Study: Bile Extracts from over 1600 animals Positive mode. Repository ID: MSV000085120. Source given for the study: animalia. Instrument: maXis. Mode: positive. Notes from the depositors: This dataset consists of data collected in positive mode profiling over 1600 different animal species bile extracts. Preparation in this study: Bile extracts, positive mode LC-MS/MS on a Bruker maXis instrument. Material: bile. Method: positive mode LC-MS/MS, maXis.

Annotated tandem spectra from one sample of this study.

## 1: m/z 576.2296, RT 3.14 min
main peaks, over 20%: m/z 462.262, 461.252, 460.251, 337.246, 336.239, 335.238 [C24H31O+], 317.223, 227.142, 225.167, 211.149 [C16H19+], 209.136 [C13H21S+], 208.065 [C7H14NO4S+], 197.132, 185.132, 183.118 [C14H15+], 171.118 [C13H15+], 159.118 [C12H15+], 157.103 [C12H13+], 126.024 [C2H8NO3S+]
other peaks, up to 20%: m/z 239.181 [C18H23+], 199.148 [C15H19+], 191.147 [C10H23OS+]
Interpretation: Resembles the [M+H]+ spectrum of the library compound (CC(CCC(=O)NCCS(=O)(=O)O)C1CCC2C3C(O)CC4CC(OS(=O)(=O)O)CCC4(C)C3CCC12C, m/z 580.2609); the precursor differs by -H4. So [M+H]+ of C26H41NO9S2. The link is tentative.

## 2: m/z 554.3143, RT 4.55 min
main peaks, over 20%: m/z 518.294 [C29H44NO5S+], 500.283 [C26H44O7S+•], 393.277, 375.264, 337.255 [C24H33O+], 319.241, 271.206, 264.090 [C10H18NO5S+], 262.112 [C11H20NO4S+], 255.211 [C19H27+], 254.202, 253.195 [C19H25+], 236.063, 213.164 [C16H21+], 139.076 [C8H11O2+], 126.023 [C2H8NO3S+]
other peaks, up to 20%: m/z 519.295, 429.304, 320.238, 265.092, 251.181 [C19H23+], 145.104
Interpretation: Composition C29H48NO7S+; not identified further. Class: Steroids and steroid derivatives. Confidence 0.98.

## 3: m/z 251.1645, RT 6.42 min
main peaks, over 20%: m/z 234.159, 233.154 [C15H21O2+]
other peaks, up to 20%: m/z 235.159, 218.130, 217.123 [C14H17O2+], 191.108
Interpretation: Likely formula C15H22O3 ([M+H]+, ion C15H23O3+). Confidence 0.97.
Structure candidates for C15H22O3 [M+H]+, most likely first: 3,5-ditert-butyl-2-hydroxybenzoic acid, CC(C)(C)c1cc(C(=O)O)c(O)c(C(C)(C)C)c1: 0.08; 3,5-Di-Tert-Butyl-4-Hydroxybenzoic Acid, CC(C)(C)c1cc(C(=O)O)cc(C(C)(C)C)c1O: 0.06; other: 0.86

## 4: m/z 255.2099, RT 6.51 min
main peaks, over 20%: m/z 185.134 [C14H17+], 174.138, 173.133 [C13H17+], 143.087 [C11H11+], 131.087 [C10H11+]
other peaks, up to 20%: m/z 213.162, 199.144, 186.137, 171.117 [C13H15+], 159.118 [C12H15+], 158.108, 157.100, 144.090, 142.079, 133.100, 132.090, 129.069, 128.063, 117.070 [C9H9+]
Interpretation: Composition C19H27+; not identified further. Confidence 0.99.

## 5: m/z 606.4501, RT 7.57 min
main peaks, over 20%: m/z 184.074 [C5H15NO4P+]
other peaks, up to 20%: m/z 606.453 [precursor], 327.221 [C21H29NO2+•], 258.112, 185.076, 104.109
Interpretation: Fragments are those of a lysophosphatidylcholine. Mass fits LPC 24:1, C32H64NO7P, as [M+H]+. Double-bond position and branching are not determined.

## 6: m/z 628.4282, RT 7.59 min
main peaks, over 20%: m/z 570.363, 569.362 [C29H55NaO7P+], 327.221, 146.985 [C4H4O4P+], 104.107
other peaks, up to 20%: m/z 628.435 [precursor], 626.348, 625.416, 625.353, 571.378 [C29H57NaO7P+], 570.273, 560.267, 525.331 [C27H51NaO6P+], 493.293, 423.377, 423.342, 312.296, 162.057, 149.143, 147.150, 111.082 [C7H11O+], 109.098
Interpretation: Lipid LPC 24:1 (C32H64NO7P, [M+Na]+); chains and positions are not fixed. Confidence 0.92.
